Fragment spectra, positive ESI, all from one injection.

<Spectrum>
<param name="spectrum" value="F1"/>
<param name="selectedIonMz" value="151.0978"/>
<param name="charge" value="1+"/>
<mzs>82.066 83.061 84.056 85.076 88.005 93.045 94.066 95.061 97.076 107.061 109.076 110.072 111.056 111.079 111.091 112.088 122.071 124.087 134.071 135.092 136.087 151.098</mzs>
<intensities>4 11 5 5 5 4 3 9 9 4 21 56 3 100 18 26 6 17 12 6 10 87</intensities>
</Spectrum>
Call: Composition C7H11N4+; not identified further. tR 7.5 min.
Assigned peaks: 82.066: C5H8N+ (C2H3N3 lost) | 83.061: C4H7N2+ (C3H4N2 lost) | 84.056: C3H6N3+ (C4H5N lost) | 85.076: C4H9N2+ (C3H2N2 lost) | 95.061: C5H7N2+ (C2H4N2 lost) | 97.076: C5H9N2+ (C2H2N2 lost) | 107.061: C6H7N2+ (CH4N2 lost) | 109.076: C6H9N2+ (CH2N2 lost) | 110.072: C5H8N3+ (C2H3N lost) | 111.091: C6H11N2+ (CN2 lost) | 112.088: C5H10N3+ (C2HN lost) | 122.071: C6H8N3+ (CH3N lost) | 124.087: C6H10N3+ (HCN lost) | 134.071: C7H8N3+ (NH3 lost) | 151.098: C7H11N4+ precursor

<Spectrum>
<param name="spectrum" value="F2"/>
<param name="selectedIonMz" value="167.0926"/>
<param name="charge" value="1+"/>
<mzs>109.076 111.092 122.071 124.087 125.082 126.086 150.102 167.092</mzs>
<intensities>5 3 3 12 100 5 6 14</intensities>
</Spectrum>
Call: C7H11N4O+; most likely C7H10N4O as [M+H]+. No structure assigned. Class: Organonitrogen compounds. tR 6.7 min.
Assigned peaks: 109.076: C6H9N2+ (CH2N2O lost) | 124.087: C6H10N3+ (HNCO lost) | 125.082: C5H9N4+ (C2H2O lost) | 167.092: C7H11N4O+ precursor
Chance of each structure for C7H10N4O [M+H]+: CC(=O)Nc1nc(C)nc(C)n1 (in silico) 0.06 | CC(=O)Nc1nnc(C)c(C)n1 (in silico) 0.05 | N-[6-(methylamino)pyrimidin-4-yl]acetamide, CNc1cc(NC(C)=O)ncn1 0.04 | not listed 0.85

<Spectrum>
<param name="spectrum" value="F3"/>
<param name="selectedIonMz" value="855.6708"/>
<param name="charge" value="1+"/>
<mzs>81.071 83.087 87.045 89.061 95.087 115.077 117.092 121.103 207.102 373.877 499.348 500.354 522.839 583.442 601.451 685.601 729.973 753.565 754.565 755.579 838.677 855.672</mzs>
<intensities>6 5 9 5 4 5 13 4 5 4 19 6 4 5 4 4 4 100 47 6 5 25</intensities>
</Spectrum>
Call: No annotation. tR 7.2 min.

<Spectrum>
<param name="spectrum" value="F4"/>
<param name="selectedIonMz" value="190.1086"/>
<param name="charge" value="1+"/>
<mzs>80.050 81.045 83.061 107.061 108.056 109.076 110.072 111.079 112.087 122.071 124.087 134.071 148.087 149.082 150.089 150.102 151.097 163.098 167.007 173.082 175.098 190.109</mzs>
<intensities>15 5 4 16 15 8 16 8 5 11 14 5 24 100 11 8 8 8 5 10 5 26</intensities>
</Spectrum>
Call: Composition C9H12N5+; not identified further. tR 6.8 min.
Assigned peaks: 80.050: C5H6N+ (C4H6N4 lost) | 81.045: C4H5N2+ (C5H7N3 lost) | 83.061: C4H7N2+ (C5H5N3 lost) | 107.061: C6H7N2+ (C3H5N3 lost) | 108.056: C5H6N3+ (C4H6N2 lost) | 109.076: C6H9N2+ (C3H3N3 lost) | 110.072: C5H8N3+ (C4H4N2 lost) | 112.087: C5H10N3+ (C4H2N2 lost) | 122.071: C6H8N3+ (C3H4N2 lost) | 124.087: C6H10N3+ (C3H2N2 lost) | 134.071: C7H8N3+ (C2H4N2 lost) | 148.087: C8H10N3+ (CH2N2 lost) | 149.082: C7H9N4+ (C2H3N lost) | 150.102: C8H12N3+ (CN2 lost) | 151.097: C7H11N4+ (C2HN lost) | 163.098: C8H11N4+ (HCN lost) | 173.082: C9H9N4+ (NH3 lost) | 190.109: C9H12N5+ precursor

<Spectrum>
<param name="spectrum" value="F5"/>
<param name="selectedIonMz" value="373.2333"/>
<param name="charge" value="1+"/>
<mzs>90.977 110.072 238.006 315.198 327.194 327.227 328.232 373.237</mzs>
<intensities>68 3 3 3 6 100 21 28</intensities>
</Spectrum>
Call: Unknown. tR 7.3 min.

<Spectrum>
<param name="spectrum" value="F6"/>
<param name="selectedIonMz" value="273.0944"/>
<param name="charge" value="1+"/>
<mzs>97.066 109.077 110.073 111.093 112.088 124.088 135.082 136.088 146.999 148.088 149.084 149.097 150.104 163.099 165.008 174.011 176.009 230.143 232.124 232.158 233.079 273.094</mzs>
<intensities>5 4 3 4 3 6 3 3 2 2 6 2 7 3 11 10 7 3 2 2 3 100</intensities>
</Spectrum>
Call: Not annotated. tR 7.2 min.

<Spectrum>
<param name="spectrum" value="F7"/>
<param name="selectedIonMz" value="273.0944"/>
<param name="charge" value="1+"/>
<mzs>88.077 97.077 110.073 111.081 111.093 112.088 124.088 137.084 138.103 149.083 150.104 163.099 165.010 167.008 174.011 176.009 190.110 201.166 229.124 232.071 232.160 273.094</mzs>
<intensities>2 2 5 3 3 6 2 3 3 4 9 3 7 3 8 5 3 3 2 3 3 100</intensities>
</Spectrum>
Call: Not annotated. tR 7.3 min.

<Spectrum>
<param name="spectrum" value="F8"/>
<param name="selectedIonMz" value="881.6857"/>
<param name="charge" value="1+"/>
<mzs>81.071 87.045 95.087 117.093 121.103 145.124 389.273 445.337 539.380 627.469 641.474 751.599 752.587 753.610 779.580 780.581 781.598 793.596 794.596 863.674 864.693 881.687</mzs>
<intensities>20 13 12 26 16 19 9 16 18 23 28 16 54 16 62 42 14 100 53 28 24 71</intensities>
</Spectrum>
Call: No confident match or formula. tR 7.3 min.

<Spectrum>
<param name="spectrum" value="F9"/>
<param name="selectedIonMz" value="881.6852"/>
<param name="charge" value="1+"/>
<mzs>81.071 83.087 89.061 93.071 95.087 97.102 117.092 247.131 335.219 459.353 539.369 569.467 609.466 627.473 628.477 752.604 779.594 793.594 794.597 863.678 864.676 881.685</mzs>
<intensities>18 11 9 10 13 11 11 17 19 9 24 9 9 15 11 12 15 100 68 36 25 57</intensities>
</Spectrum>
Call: Unknown. tR 7.2 min.

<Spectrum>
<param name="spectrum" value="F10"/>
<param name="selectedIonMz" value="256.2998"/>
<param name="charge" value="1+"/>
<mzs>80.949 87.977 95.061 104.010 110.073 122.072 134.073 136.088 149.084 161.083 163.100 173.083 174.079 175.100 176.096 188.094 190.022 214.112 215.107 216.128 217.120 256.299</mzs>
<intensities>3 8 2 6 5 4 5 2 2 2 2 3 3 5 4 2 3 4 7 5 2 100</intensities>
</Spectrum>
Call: Unassigned. tR 7.4 min.

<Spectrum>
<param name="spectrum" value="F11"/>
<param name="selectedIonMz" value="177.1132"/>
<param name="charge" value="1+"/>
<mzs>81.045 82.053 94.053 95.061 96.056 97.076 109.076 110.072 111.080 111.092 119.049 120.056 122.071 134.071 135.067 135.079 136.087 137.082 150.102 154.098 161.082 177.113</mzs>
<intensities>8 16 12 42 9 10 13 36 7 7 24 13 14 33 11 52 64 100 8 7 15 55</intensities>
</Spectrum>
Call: Composition C9H13N4+; not identified further. tR 7.1 min.
Assigned peaks: 81.045: C4H5N2+ (C5H8N2 lost) | 94.053: C5H6N2+• | 95.061: C5H7N2+ (C4H6N2 lost) | 96.056: C4H6N3+ (C5H7N lost) | 97.076: C5H9N2+ (C4H4N2 lost) | 109.076: C6H9N2+ (C3H4N2 lost) | 110.072: C5H8N3+ (C4H5N lost) | 111.092: C6H11N2+ (C3H2N2 lost) | 120.056: C6H6N3+ (C3H7N lost) | 122.071: C6H8N3+ (C3H5N lost) | 134.071: C7H8N3+ (C2H5N lost) | 135.067: C6H7N4+ (C3H6 lost) | 135.079: C7H9N3+• | 136.087: C7H10N3+ (C2H3N lost) | 137.082: C6H9N4+ (C3H4 lost) | 150.102: C8H12N3+ (HCN lost) | 161.082: C8H9N4+ (CH4 lost) | 177.113: C9H13N4+ precursor

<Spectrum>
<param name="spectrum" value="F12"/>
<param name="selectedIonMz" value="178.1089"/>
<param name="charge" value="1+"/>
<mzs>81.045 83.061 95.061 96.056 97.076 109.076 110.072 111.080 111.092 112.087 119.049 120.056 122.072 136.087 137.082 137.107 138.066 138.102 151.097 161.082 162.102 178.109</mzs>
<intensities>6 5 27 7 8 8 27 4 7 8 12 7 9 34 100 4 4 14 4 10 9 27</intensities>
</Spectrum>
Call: Composition C8H12N5+; not identified further. tR 7.2 min.
Assigned peaks: 81.045: C4H5N2+ (C4H7N3 lost) | 83.061: C4H7N2+ (C4H5N3 lost) | 95.061: C5H7N2+ (C3H5N3 lost) | 96.056: C4H6N3+ (C4H6N2 lost) | 97.076: C5H9N2+ (C3H3N3 lost) | 109.076: C6H9N2+ (C2H3N3 lost) | 110.072: C5H8N3+ (C3H4N2 lost) | 111.092: C6H11N2+ (C2HN3 lost) | 112.087: C5H10N3+ (C3H2N2 lost) | 120.056: C6H6N3+ (C2H6N2 lost) | 122.072: C6H8N3+ (C2H4N2 lost) | 136.087: C7H10N3+ (CH2N2 lost) | 137.082: C6H9N4+ (C2H3N lost) | 138.102: C7H12N3+ (CN2 lost) | 161.082: C8H9N4+ (NH3 lost) | 178.109: C8H12N5+ precursor

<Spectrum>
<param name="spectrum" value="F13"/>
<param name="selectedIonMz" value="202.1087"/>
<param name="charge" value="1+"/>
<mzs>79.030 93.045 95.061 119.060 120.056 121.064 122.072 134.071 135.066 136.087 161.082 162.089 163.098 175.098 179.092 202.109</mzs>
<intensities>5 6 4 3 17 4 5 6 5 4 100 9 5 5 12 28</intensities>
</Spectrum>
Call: Composition C10H12N5+; not identified further. tR 6.8 min.
Assigned peaks: 79.030: C4H3N2+ (C6H9N3 lost) | 93.045: C5H5N2+ (C5H7N3 lost) | 95.061: C5H7N2+ (C5H5N3 lost) | 120.056: C6H6N3+ (C4H6N2 lost) | 122.072: C6H8N3+ (C4H4N2 lost) | 134.071: C7H8N3+ (C3H4N2 lost) | 135.066: C6H7N4+ (C4H5N lost) | 136.087: C7H10N3+ (C3H2N2 lost) | 161.082: C8H9N4+ (C2H3N lost) | 163.098: C8H11N4+ (C2HN lost) | 175.098: C9H11N4+ (HCN lost) | 202.109: C10H12N5+ precursor

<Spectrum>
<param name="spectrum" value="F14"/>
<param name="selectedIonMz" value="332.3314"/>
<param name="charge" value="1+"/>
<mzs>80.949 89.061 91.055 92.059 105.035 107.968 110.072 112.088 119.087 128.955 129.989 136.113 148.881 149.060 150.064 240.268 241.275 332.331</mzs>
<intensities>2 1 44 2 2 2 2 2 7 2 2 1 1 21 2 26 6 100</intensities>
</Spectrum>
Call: Composition C23H42N+; not identified further. Class: Benzene and substituted derivatives. tR 7.2 min.
Assigned peaks: 91.055: C7H7+ | 240.268: C16H34N+ (C7H8 lost) | 332.331: C23H42N+ precursor

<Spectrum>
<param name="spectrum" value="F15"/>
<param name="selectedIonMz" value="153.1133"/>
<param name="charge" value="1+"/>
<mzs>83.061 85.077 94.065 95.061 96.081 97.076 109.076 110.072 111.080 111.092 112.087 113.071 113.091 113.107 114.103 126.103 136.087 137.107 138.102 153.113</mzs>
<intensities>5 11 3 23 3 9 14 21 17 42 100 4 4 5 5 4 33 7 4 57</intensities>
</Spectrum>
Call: Composition C7H13N4+; not identified further. tR 7.1 min.
Assigned peaks: 83.061: C4H7N2+ (C3H6N2 lost) | 85.077: C4H9N2+ (C3H4N2 lost) | 95.061: C5H7N2+ (C2H6N2 lost) | 97.076: C5H9N2+ (C2H4N2 lost) | 109.076: C6H9N2+ (CH4N2 lost) | 110.072: C5H8N3+ (C2H5N lost) | 111.092: C6H11N2+ (CH2N2 lost) | 112.087: C5H10N3+ (C2H3N lost) | 113.107: C6H13N2+ (CN2 lost) | 114.103: C5H12N3+ (C2HN lost) | 136.087: C7H10N3+ (NH3 lost) | 153.113: C7H13N4+ precursor

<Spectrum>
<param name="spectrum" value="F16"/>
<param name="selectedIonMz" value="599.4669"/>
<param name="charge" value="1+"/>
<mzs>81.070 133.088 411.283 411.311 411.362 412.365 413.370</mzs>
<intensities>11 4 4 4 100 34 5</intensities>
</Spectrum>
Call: Not annotated. tR 6.8 min.

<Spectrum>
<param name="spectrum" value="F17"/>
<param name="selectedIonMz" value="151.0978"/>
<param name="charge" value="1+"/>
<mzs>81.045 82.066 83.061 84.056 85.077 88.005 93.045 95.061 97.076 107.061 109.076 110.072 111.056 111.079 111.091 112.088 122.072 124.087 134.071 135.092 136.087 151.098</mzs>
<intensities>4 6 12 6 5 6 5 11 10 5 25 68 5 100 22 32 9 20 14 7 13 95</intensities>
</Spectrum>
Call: Composition C7H11N4+; not identified further. tR 6.8 min.
Assigned peaks: 82.066: C5H8N+ (C2H3N3 lost) | 83.061: C4H7N2+ (C3H4N2 lost) | 84.056: C3H6N3+ (C4H5N lost) | 85.077: C4H9N2+ (C3H2N2 lost) | 93.045: C5H5N2+ (C2H6N2 lost) | 95.061: C5H7N2+ (C2H4N2 lost) | 97.076: C5H9N2+ (C2H2N2 lost) | 107.061: C6H7N2+ (CH4N2 lost) | 109.076: C6H9N2+ (CH2N2 lost) | 110.072: C5H8N3+ (C2H3N lost) | 111.091: C6H11N2+ (CN2 lost) | 112.088: C5H10N3+ (C2HN lost) | 122.072: C6H8N3+ (CH3N lost) | 124.087: C6H10N3+ (HCN lost) | 134.071: C7H8N3+ (NH3 lost) | 151.098: C7H11N4+ precursor

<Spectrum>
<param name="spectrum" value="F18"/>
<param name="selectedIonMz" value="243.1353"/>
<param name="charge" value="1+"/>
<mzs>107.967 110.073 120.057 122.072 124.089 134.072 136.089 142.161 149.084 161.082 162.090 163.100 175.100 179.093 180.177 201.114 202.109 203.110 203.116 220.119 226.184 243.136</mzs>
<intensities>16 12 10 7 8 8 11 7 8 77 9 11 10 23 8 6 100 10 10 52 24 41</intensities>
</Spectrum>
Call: Composition C12H15N6+; not identified further. Another ion of the same compound would help confirm this. tR 7.0 min.
Assigned peaks: 122.072: C6H8N3+ (C6H7N3 lost) | 161.082: C8H9N4+ (C4H6N2 lost) | 201.114: C11H13N4+ (CH2N2 lost) | 202.109: C10H12N5+ (C2H3N lost) | 203.116: C10H13N5+• | 243.136: C12H15N6+ precursor

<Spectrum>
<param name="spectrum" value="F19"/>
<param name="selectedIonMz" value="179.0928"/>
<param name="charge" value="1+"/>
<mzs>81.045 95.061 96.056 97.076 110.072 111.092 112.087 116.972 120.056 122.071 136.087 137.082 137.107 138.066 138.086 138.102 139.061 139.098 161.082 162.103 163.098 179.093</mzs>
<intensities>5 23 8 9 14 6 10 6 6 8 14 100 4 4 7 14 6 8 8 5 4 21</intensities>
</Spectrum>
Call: Composition C8H11N4O+; not identified further. tR 6.5 min.
Assigned peaks: 81.045: C4H5N2+ (C4H6N2O lost) | 95.061: C5H7N2+ (C3H4N2O lost) | 96.056: C4H6N3+ (C4H5NO lost) | 97.076: C5H9N2+ (C3H2N2O lost) | 110.072: C5H8N3+ (C3H3NO lost) | 111.092: C6H11N2+ (C2N2O lost) | 112.087: C5H10N3+ (C3HNO lost) | 120.056: C6H6N3+ (C2H5NO lost) | 122.071: C6H8N3+ (C2H3NO lost) | 136.087: C7H10N3+ (HNCO lost) | 137.082: C6H9N4+ (C2H2O lost) | 139.061: C5H7N4O+ (C3H4 lost) | 161.082: C8H9N4+ (H2O lost) | 179.093: C8H11N4O+ precursor

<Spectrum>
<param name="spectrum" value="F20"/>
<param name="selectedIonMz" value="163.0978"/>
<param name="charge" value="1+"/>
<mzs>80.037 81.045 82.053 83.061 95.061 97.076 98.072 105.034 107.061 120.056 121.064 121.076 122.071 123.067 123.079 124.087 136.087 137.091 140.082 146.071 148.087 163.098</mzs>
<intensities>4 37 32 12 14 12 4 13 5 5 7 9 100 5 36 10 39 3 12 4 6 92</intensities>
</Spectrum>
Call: Composition C8H11N4+; not identified further. tR 6.7 min.
Assigned peaks: 81.045: C4H5N2+ (C4H6N2 lost) | 83.061: C4H7N2+ (C4H4N2 lost) | 95.061: C5H7N2+ (C3H4N2 lost) | 97.076: C5H9N2+ (C3H2N2 lost) | 98.072: C4H8N3+ (C4H3N lost) | 107.061: C6H7N2+ (C2H4N2 lost) | 120.056: C6H6N3+ (C2H5N lost) | 121.076: C7H9N2+ (CH2N2 lost) | 122.071: C6H8N3+ (C2H3N lost) | 124.087: C6H10N3+ (C2HN lost) | 136.087: C7H10N3+ (HCN lost) | 146.071: C8H8N3+ (NH3 lost) | 163.098: C8H11N4+ precursor

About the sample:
Listed for the study as a whole: Homo sapiens, environmental samples
MS platform: Orbitrap (Q-Exactive)
Study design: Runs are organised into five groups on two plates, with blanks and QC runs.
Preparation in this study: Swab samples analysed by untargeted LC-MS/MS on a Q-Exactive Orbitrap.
Sample: material: swab
MassIVE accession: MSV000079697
